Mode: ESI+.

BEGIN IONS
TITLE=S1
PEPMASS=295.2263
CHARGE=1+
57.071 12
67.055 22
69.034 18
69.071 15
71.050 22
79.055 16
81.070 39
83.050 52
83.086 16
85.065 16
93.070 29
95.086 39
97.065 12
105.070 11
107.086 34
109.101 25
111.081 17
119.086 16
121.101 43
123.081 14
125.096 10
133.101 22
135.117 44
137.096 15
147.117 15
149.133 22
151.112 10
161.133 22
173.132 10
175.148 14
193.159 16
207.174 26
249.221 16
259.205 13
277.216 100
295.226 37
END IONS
Composition C18H31O3+; not identified further. (p = 1.00). tR 9.6 min.
Peaks: 295.226 = precursor; 277.216 = C18H29O2+; 259.205 = C18H27O+; 249.221 = C17H29O+; 207.174 = C14H23O+; 193.159 = C13H21O+; 175.148 = C13H19+; 161.133 = C12H17+; 151.112 = C10H15O+; 149.133 = C11H17+; 147.117 = C11H15+; 137.096 = C9H13O+; 135.117 = C10H15+; 133.101 = C10H13+; 125.096 = C8H13O+; 123.081 = C8H11O+; 119.086 = C9H11+; 111.081 = C7H11O+; 109.101 = C8H13+; 107.086 = C8H11+; 105.070 = C8H9+; 97.065 = C6H9O+; 95.086 = C7H11+; 93.070 = C7H9+; 85.065 = C5H9O+; 83.086 = C6H11+; 83.050 = C5H7O+; 81.070 = C6H9+; 79.055 = C6H7+; 71.050 = C4H7O+; 69.071 = C5H9+; 69.034 = C4H5O+; 67.055 = C5H7+; 57.071 = C4H9+

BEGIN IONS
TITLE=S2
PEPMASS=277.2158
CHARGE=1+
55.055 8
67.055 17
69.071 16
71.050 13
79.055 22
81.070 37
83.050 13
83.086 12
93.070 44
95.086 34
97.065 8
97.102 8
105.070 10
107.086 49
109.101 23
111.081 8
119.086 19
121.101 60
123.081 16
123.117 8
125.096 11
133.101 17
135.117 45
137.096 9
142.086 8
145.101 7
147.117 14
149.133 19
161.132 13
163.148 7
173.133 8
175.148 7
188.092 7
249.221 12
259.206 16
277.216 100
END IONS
Composition C18H29O2+; not identified further. (p = 1.00) Co-elutes with S1, which gives this ion as a fragment: possibly formed in the source. tR 9.6 min.
Peaks: 277.216 = precursor; 259.206 = C18H27O+; 249.221 = C17H29O+; 175.148 = C13H19+; 173.133 = C13H17+; 163.148 = C12H19+; 161.132 = C12H17+; 149.133 = C11H17+; 147.117 = C11H15+; 145.101 = C11H13+; 137.096 = C9H13O+; 135.117 = C10H15+; 133.101 = C10H13+; 125.096 = C8H13O+; 123.117 = C9H15+; 123.081 = C8H11O+; 119.086 = C9H11+; 111.081 = C7H11O+; 109.101 = C8H13+; 107.086 = C8H11+; 105.070 = C8H9+; 97.102 = C7H13+; 97.065 = C6H9O+; 95.086 = C7H11+; 93.070 = C7H9+; 83.086 = C6H11+; 83.050 = C5H7O+; 81.070 = C6H9+; 79.055 = C6H7+; 71.050 = C4H7O+; 69.071 = C5H9+; 67.055 = C5H7+; 55.055 = C4H7+

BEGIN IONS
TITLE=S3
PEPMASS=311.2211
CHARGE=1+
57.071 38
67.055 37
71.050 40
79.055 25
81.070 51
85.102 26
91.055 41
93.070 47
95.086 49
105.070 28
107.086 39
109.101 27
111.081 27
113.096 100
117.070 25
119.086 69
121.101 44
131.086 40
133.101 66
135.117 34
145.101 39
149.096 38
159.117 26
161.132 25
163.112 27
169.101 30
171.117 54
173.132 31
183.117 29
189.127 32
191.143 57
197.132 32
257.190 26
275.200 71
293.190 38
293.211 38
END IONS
Composition C18H31O4+; not identified further. (p = 1.00). tR 9.7 min.
Peaks: 257.190 = C18H25O+; 197.132 = C15H17+; 191.143 = C13H19O+; 171.117 = C13H15+; 169.101 = C13H13+; 163.112 = C11H15O+; 161.132 = C12H17+; 159.117 = C12H15+; 149.096 = C10H13O+; 145.101 = C11H13+; 135.117 = C10H15+; 133.101 = C10H13+; 131.086 = C10H11+; 119.086 = C9H11+; 117.070 = C9H9+; 113.096 = C7H13O+; 111.081 = C7H11O+; 109.101 = C8H13+; 107.086 = C8H11+; 105.070 = C8H9+; 95.086 = C7H11+; 93.070 = C7H9+; 91.055 = C7H7+; 85.102 = C6H13+; 81.070 = C6H9+; 79.055 = C6H7+; 71.050 = C4H7O+; 67.055 = C5H7+; 57.071 = C4H9+

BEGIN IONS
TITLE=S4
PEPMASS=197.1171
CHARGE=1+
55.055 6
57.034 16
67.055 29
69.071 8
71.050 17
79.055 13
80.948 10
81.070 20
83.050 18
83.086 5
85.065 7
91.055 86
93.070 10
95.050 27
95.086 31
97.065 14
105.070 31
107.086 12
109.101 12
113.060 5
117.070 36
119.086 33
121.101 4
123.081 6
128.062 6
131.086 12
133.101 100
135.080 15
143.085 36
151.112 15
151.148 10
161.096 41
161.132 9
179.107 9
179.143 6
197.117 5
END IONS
Composition C11H17O3+; not identified further. (p = 1.00). tR 9.7 min.
Ranked candidates for C11H16O3 [M+H]+: Loliolide, CC1(C)CC(O)CC2(C)OC(=O)C=C12 0.26; 1-oxacyclododec-9-ene-2,12-dione, O=C1CC=CCCCCCCC(=O)O1 0.04; other 0.70
Peaks: 197.117 = precursor; 179.107 = C11H15O2+; 161.096 = C11H13O+; 151.112 = C10H15O+; 143.085 = C11H11+; 135.080 = C9H11O+; 133.101 = C10H13+; 131.086 = C10H11+; 123.081 = C8H11O+; 119.086 = C9H11+; 117.070 = C9H9+; 113.060 = C6H9O2+; 109.101 = C8H13+; 107.086 = C8H11+; 105.070 = C8H9+; 97.065 = C6H9O+; 95.086 = C7H11+; 95.050 = C6H7O+; 93.070 = C7H9+; 91.055 = C7H7+; 85.065 = C5H9O+; 83.086 = C6H11+; 83.050 = C5H7O+; 81.070 = C6H9+; 79.055 = C6H7+; 71.050 = C4H7O+; 69.071 = C5H9+; 67.055 = C5H7+; 57.034 = C3H5O+; 55.055 = C4H7+

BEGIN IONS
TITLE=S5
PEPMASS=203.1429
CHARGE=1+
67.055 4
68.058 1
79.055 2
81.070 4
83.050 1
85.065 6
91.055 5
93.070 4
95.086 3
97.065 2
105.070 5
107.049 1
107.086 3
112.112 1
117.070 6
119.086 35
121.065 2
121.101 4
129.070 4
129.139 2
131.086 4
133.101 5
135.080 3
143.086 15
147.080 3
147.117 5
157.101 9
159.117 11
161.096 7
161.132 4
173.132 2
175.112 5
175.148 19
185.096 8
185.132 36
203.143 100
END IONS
Composition C14H19O+; not identified further. (p = 1.00). tR 9.7 min.
Peaks: 203.143 = precursor; 185.132 = C14H17+; 175.148 = C13H19+; 175.112 = C12H15O+; 173.132 = C13H17+; 161.132 = C12H17+; 161.096 = C11H13O+; 159.117 = C12H15+; 157.101 = C12H13+; 147.117 = C11H15+; 147.080 = C10H11O+; 143.086 = C11H11+; 135.080 = C9H11O+; 133.101 = C10H13+; 131.086 = C10H11+; 129.070 = C10H9+; 121.065 = C8H9O+; 119.086 = C9H11+; 117.070 = C9H9+; 107.086 = C8H11+; 105.070 = C8H9+; 97.065 = C6H9O+; 95.086 = C7H11+; 93.070 = C7H9+; 91.055 = C7H7+; 85.065 = C5H9O+; 81.070 = C6H9+; 79.055 = C6H7+; 67.055 = C5H7+

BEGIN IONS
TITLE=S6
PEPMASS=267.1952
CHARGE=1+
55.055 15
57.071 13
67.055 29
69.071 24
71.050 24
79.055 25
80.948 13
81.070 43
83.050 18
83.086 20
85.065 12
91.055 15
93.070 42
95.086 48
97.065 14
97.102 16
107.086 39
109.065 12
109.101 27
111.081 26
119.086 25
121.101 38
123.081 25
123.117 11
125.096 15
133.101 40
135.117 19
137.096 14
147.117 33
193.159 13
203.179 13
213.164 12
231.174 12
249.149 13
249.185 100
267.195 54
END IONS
Composition C16H27O3+; not identified further. (p = 1.00). tR 9.7 min.
Peaks: 267.195 = precursor; 249.185 = C16H25O2+; 231.174 = C16H23O+; 213.164 = C16H21+; 203.179 = C15H23+; 193.159 = C13H21O+; 147.117 = C11H15+; 137.096 = C9H13O+; 135.117 = C10H15+; 133.101 = C10H13+; 125.096 = C8H13O+; 123.117 = C9H15+; 123.081 = C8H11O+; 119.086 = C9H11+; 111.081 = C7H11O+; 109.101 = C8H13+; 109.065 = C7H9O+; 107.086 = C8H11+; 97.102 = C7H13+; 97.065 = C6H9O+; 95.086 = C7H11+; 93.070 = C7H9+; 91.055 = C7H7+; 85.065 = C5H9O+; 83.086 = C6H11+; 83.050 = C5H7O+; 81.070 = C6H9+; 79.055 = C6H7+; 71.050 = C4H7O+; 69.071 = C5H9+; 67.055 = C5H7+; 57.071 = C4H9+; 55.055 = C4H7+

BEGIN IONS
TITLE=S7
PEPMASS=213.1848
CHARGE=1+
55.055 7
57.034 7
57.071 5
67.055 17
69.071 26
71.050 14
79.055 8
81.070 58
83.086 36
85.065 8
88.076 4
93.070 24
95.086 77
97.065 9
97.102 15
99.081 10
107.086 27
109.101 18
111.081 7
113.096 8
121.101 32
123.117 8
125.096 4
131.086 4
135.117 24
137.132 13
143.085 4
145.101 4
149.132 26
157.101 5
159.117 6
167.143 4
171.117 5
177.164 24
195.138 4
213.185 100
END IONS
Composition C13H25O2+; not identified further. (p = 1.00). tR 9.8 min.
Peaks: 213.185 = precursor; 177.164 = C13H21+; 167.143 = C11H19O+; 149.132 = C11H17+; 137.132 = C10H17+; 135.117 = C10H15+; 125.096 = C8H13O+; 123.117 = C9H15+; 113.096 = C7H13O+; 111.081 = C7H11O+; 109.101 = C8H13+; 107.086 = C8H11+; 99.081 = C6H11O+; 97.102 = C7H13+; 97.065 = C6H9O+; 95.086 = C7H11+; 93.070 = C7H9+; 85.065 = C5H9O+; 83.086 = C6H11+; 81.070 = C6H9+; 79.055 = C6H7+; 71.050 = C4H7O+; 69.071 = C5H9+; 67.055 = C5H7+; 57.071 = C4H9+; 57.034 = C3H5O+; 55.055 = C4H7+

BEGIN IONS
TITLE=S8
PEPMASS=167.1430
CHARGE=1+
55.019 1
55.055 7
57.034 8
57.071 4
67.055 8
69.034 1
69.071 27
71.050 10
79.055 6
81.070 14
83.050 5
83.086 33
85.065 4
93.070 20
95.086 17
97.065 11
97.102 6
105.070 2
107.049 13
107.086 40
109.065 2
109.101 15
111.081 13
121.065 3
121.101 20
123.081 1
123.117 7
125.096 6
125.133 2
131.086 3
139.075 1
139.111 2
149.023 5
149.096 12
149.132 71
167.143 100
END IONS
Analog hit: 12-Hydroxy lauric acid | O=C(O)CCCCCCCCCCCO | [M+H-2H2O]+ | delta -14.0157 | -CH2. Ion formula C11H19O+. The formula is firmer than the structure. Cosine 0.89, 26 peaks. tR 9.8 min.
Peaks: 167.143 = precursor; 149.132 = C11H17+; 139.111 = C9H15O+; 125.133 = C9H17+; 125.096 = C8H13O+; 123.117 = C9H15+; 111.081 = C7H11O+; 109.101 = C8H13+; 107.086 = C8H11+; 105.070 = C8H9+; 97.102 = C7H13+; 97.065 = C6H9O+; 95.086 = C7H11+; 93.070 = C7H9+; 85.065 = C5H9O+; 83.086 = C6H11+; 83.050 = C5H7O+; 81.070 = C6H9+; 79.055 = C6H7+; 71.050 = C4H7O+; 69.071 = C5H9+; 69.034 = C4H5O+; 67.055 = C5H7+; 57.071 = C4H9+; 57.034 = C3H5O+; 55.055 = C4H7+; 55.019 = C3H3O+

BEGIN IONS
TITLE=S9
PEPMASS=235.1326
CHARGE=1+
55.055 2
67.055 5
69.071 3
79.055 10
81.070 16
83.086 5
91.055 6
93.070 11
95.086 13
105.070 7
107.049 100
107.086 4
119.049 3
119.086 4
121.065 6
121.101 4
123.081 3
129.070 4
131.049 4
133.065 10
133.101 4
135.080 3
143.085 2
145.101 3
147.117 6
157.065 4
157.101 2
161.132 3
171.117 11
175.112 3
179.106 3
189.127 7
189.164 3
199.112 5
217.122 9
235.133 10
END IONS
Composition C14H19O3+; not identified further. (p = 1.00). tR 9.9 min.
Peaks: 235.133 = precursor; 217.122 = C14H17O2+; 199.112 = C14H15O+; 189.127 = C13H17O+; 171.117 = C13H15+; 157.065 = C11H9O+; 147.117 = C11H15+; 133.065 = C9H9O+; 129.070 = C10H9+; 121.065 = C8H9O+; 107.086 = C8H11+; 107.049 = C7H7O+; 105.070 = C8H9+; 95.086 = C7H11+; 93.070 = C7H9+; 91.055 = C7H7+; 83.086 = C6H11+; 81.070 = C6H9+; 79.055 = C6H7+; 67.055 = C5H7+

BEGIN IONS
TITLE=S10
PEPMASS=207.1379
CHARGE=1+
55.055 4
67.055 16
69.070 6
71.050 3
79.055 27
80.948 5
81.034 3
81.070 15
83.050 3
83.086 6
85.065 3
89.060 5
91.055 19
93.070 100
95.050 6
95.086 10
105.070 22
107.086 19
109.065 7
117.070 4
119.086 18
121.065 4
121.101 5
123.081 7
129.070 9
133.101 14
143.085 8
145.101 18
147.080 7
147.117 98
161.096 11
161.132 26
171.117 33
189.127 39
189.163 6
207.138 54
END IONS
Composition C13H19O2+; not identified further. (p = 1.00). tR 9.9 min.
Peaks: 207.138 = precursor; 189.127 = C13H17O+; 171.117 = C13H15+; 161.132 = C12H17+; 161.096 = C11H13O+; 147.117 = C11H15+; 147.080 = C10H11O+; 145.101 = C11H13+; 143.085 = C11H11+; 133.101 = C10H13+; 129.070 = C10H9+; 123.081 = C8H11O+; 121.065 = C8H9O+; 119.086 = C9H11+; 117.070 = C9H9+; 109.065 = C7H9O+; 107.086 = C8H11+; 105.070 = C8H9+; 95.086 = C7H11+; 95.050 = C6H7O+; 93.070 = C7H9+; 91.055 = C7H7+; 83.086 = C6H11+; 81.070 = C6H9+; 79.055 = C6H7+; 69.070 = C5H9+; 67.055 = C5H7+

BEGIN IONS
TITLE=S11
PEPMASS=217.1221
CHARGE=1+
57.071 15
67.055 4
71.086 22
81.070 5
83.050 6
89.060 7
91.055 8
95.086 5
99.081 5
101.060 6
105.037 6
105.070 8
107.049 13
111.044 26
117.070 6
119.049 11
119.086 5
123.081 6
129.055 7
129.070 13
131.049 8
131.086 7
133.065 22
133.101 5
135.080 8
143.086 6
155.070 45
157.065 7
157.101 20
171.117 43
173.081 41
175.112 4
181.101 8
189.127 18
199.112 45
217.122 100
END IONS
Composition C14H17O2+; not identified further. (p = 0.99). tR 9.9 min.
Peaks: 217.122 = precursor; 199.112 = C14H15O+; 189.127 = C13H17O+; 181.101 = C14H13+; 175.112 = C12H15O+; 171.117 = C13H15+; 157.101 = C12H13+; 157.065 = C11H9O+; 143.086 = C11H11+; 135.080 = C9H11O+; 133.101 = C10H13+; 133.065 = C9H9O+; 131.086 = C10H11+; 131.049 = C9H7O+; 129.070 = C10H9+; 123.081 = C8H11O+; 119.086 = C9H11+; 119.049 = C8H7O+; 117.070 = C9H9+; 111.044 = C6H7O2+; 107.049 = C7H7O+; 105.070 = C8H9+; 101.060 = C5H9O2+; 99.081 = C6H11O+; 95.086 = C7H11+; 91.055 = C7H7+; 83.050 = C5H7O+; 81.070 = C6H9+; 71.086 = C5H11+; 67.055 = C5H7+; 57.071 = C4H9+

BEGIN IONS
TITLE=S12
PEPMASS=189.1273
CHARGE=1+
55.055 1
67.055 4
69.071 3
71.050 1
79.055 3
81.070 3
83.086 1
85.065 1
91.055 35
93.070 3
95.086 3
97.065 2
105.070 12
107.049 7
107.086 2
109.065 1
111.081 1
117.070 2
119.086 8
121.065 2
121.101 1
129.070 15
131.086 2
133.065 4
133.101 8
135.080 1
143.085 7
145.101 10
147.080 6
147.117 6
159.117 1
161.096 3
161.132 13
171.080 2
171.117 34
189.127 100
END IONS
Composition C13H17O+; not identified further. (p = 1.00) Co-elutes with S10, which gives this ion as a fragment: possibly formed in the source. tR 9.9 min.
Peaks: 189.127 = precursor; 171.117 = C13H15+; 161.132 = C12H17+; 161.096 = C11H13O+; 147.117 = C11H15+; 147.080 = C10H11O+; 145.101 = C11H13+; 143.085 = C11H11+; 133.101 = C10H13+; 133.065 = C9H9O+; 131.086 = C10H11+; 129.070 = C10H9+; 121.065 = C8H9O+; 119.086 = C9H11+; 117.070 = C9H9+; 109.065 = C7H9O+; 107.086 = C8H11+; 107.049 = C7H7O+; 105.070 = C8H9+; 97.065 = C6H9O+; 95.086 = C7H11+; 93.070 = C7H9+; 91.055 = C7H7+; 81.070 = C6H9+; 79.055 = C6H7+; 69.071 = C5H9+; 67.055 = C5H7+

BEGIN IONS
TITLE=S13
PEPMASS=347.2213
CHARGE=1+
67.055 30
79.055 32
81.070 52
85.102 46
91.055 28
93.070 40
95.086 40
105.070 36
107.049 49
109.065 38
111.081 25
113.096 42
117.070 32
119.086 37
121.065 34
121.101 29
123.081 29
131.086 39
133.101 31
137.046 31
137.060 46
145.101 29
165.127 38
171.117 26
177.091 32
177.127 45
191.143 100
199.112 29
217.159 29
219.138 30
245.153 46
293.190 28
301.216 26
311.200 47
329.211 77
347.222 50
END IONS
Composition C21H31O4+; not identified further. (p = 1.00). tR 10.0 min.
Ranked candidates for C21H32O5 [M+H-H2O]+: CCCCCC(O)C=CC1C2CC3OC(C=CCCCC(=O)O)C1C3O2 0.05; CCCCCC(O)C=CC1C(CC=CCCCC(=O)O)C2OC1C1OC21 0.04; CCCCCC(O)C#CC1C(O)CC(=O)C1CC=CCCCCC(=O)O 0.04; other 0.87
Peaks: 347.222 = precursor; 329.211 = C21H29O3+; 245.153 = C16H21O2+; 219.138 = C14H19O2+; 217.159 = C15H21O+; 199.112 = C14H15O+; 191.143 = C13H19O+; 177.127 = C12H17O+; 177.091 = C11H13O2+; 171.117 = C13H15+; 165.127 = C11H17O+; 145.101 = C11H13+; 137.060 = C8H9O2+; 133.101 = C10H13+; 131.086 = C10H11+; 123.081 = C8H11O+; 121.065 = C8H9O+; 119.086 = C9H11+; 117.070 = C9H9+; 113.096 = C7H13O+; 111.081 = C7H11O+; 109.065 = C7H9O+; 107.049 = C7H7O+; 105.070 = C8H9+; 95.086 = C7H11+; 93.070 = C7H9+; 91.055 = C7H7+; 85.102 = C6H13+; 81.070 = C6H9+; 79.055 = C6H7+; 67.055 = C5H7+

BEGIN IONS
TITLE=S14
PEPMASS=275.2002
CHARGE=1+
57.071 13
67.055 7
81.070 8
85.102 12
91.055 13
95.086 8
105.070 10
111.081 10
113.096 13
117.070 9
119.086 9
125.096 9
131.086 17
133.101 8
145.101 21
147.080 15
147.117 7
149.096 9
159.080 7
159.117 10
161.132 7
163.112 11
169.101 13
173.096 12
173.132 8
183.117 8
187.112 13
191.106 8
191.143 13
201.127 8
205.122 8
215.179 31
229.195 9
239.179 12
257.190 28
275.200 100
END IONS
Composition C18H27O2+; not identified further. (p = 0.99). tR 10.0 min.
Peaks: 275.200 = precursor; 257.190 = C18H25O+; 239.179 = C18H23+; 229.195 = C17H25+; 215.179 = C16H23+; 205.122 = C13H17O2+; 201.127 = C14H17O+; 191.143 = C13H19O+; 191.106 = C12H15O2+; 187.112 = C13H15O+; 173.132 = C13H17+; 173.096 = C12H13O+; 163.112 = C11H15O+; 161.132 = C12H17+; 159.117 = C12H15+; 159.080 = C11H11O+; 149.096 = C10H13O+; 147.117 = C11H15+; 147.080 = C10H11O+; 145.101 = C11H13+; 133.101 = C10H13+; 131.086 = C10H11+; 125.096 = C8H13O+; 119.086 = C9H11+; 117.070 = C9H9+; 113.096 = C7H13O+; 111.081 = C7H11O+; 105.070 = C8H9+; 95.086 = C7H11+; 91.055 = C7H7+; 85.102 = C6H13+; 81.070 = C6H9+; 67.055 = C5H7+; 57.071 = C4H9+

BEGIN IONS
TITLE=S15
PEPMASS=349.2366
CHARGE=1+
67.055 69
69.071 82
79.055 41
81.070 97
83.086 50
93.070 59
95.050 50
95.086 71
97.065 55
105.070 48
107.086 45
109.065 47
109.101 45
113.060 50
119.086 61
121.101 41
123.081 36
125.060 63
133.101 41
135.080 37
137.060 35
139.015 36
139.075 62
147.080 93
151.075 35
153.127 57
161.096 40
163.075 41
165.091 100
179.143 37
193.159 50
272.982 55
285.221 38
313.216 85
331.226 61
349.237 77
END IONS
Composition C21H33O4+; not identified further. (p = 1.00). tR 10.0 min.
Peaks: 349.237 = precursor; 193.159 = C13H21O+; 179.143 = C12H19O+; 165.091 = C10H13O2+; 163.075 = C10H11O2+; 161.096 = C11H13O+; 153.127 = C10H17O+; 151.075 = C9H11O2+; 147.080 = C10H11O+; 139.075 = C8H11O2+; 137.060 = C8H9O2+; 135.080 = C9H11O+; 133.101 = C10H13+; 125.060 = C7H9O2+; 123.081 = C8H11O+; 119.086 = C9H11+; 113.060 = C6H9O2+; 109.101 = C8H13+; 109.065 = C7H9O+; 107.086 = C8H11+; 105.070 = C8H9+; 97.065 = C6H9O+; 95.086 = C7H11+; 95.050 = C6H7O+; 93.070 = C7H9+; 83.086 = C6H11+; 81.070 = C6H9+; 79.055 = C6H7+; 69.071 = C5H9+; 67.055 = C5H7+

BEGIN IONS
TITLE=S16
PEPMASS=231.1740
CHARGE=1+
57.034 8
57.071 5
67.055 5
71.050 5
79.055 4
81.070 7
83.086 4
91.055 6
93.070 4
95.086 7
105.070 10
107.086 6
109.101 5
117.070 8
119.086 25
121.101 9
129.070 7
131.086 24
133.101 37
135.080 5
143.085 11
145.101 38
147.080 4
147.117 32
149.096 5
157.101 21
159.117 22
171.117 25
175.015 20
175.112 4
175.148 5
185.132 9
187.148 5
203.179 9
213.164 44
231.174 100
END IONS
Composition C16H23O+; not identified further. (p = 1.00). tR 10.0 min.
Peaks: 231.174 = precursor; 213.164 = C16H21+; 203.179 = C15H23+; 187.148 = C14H19+; 185.132 = C14H17+; 175.148 = C13H19+; 175.112 = C12H15O+; 171.117 = C13H15+; 159.117 = C12H15+; 157.101 = C12H13+; 149.096 = C10H13O+; 147.117 = C11H15+; 147.080 = C10H11O+; 145.101 = C11H13+; 143.085 = C11H11+; 135.080 = C9H11O+; 133.101 = C10H13+; 131.086 = C10H11+; 129.070 = C10H9+; 119.086 = C9H11+; 117.070 = C9H9+; 109.101 = C8H13+; 107.086 = C8H11+; 105.070 = C8H9+; 95.086 = C7H11+; 93.070 = C7H9+; 91.055 = C7H7+; 83.086 = C6H11+; 81.070 = C6H9+; 79.055 = C6H7+; 71.050 = C4H7O+; 67.055 = C5H7+; 57.071 = C4H9+; 57.034 = C3H5O+

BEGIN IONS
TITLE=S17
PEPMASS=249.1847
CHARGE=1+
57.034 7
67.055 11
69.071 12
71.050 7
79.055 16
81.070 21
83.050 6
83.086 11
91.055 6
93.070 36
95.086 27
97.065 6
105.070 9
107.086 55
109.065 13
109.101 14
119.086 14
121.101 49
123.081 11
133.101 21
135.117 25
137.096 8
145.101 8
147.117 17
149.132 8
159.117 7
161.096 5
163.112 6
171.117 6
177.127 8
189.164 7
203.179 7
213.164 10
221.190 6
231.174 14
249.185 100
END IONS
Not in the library, but it fragments like FA 18:4 offset by -28.0313 = -C2H4. Formula C16H24O2, [M+H]+. Probably C2H4 fewer (chain two carbons shorter); the site is not known. The scaffold is a hypothesis. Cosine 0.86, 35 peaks. tR 10.1 min.
Peaks: 249.185 = precursor; 231.174 = C16H23O+; 171.117 = C13H15+; 161.096 = C11H13O+; 149.132 = C11H17+; 147.117 = C11H15+; 145.101 = C11H13+; 137.096 = C9H13O+; 135.117 = C10H15+; 133.101 = C10H13+; 123.081 = C8H11O+; 119.086 = C9H11+; 109.101 = C8H13+; 109.065 = C7H9O+; 107.086 = C8H11+; 105.070 = C8H9+; 97.065 = C6H9O+; 95.086 = C7H11+; 93.070 = C7H9+; 91.055 = C7H7+; 83.086 = C6H11+; 83.050 = C5H7O+; 81.070 = C6H9+; 79.055 = C6H7+; 71.050 = C4H7O+; 69.071 = C5H9+; 67.055 = C5H7+

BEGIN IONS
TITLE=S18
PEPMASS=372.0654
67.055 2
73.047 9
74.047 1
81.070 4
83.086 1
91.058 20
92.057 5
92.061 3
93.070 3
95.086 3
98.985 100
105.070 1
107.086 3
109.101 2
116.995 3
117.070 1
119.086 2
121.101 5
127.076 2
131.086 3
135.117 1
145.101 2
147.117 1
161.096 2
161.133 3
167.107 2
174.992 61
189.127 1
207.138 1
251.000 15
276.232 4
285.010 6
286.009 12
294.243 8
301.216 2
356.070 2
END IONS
Unknown. tR 10.1 min.

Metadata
Source given for the study: Bathymodiolus antarcticus|1684310
Instrument: Q Exactive
Preparation in this study: Gill filament tissue extracts analysed by UPLC-MS/MS on a Q Exactive.
Material: gill filament
Dataset: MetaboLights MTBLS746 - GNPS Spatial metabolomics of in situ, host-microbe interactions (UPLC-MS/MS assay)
